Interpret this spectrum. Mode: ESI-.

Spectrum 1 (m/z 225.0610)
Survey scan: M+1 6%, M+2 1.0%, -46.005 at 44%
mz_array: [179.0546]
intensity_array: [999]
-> The ion is C7H13O8-. This ion alone may not settle the call. tR 7.9 min. CE 35.

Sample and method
Listed for the study as a whole: Jatropha curcas, blank sample
Mass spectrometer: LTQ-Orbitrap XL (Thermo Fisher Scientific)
This injection: dev stage: stage 4; tissue: fruit; isolate: KDRI2022_SE15_JC0004; organism: Jatropha curcas
Data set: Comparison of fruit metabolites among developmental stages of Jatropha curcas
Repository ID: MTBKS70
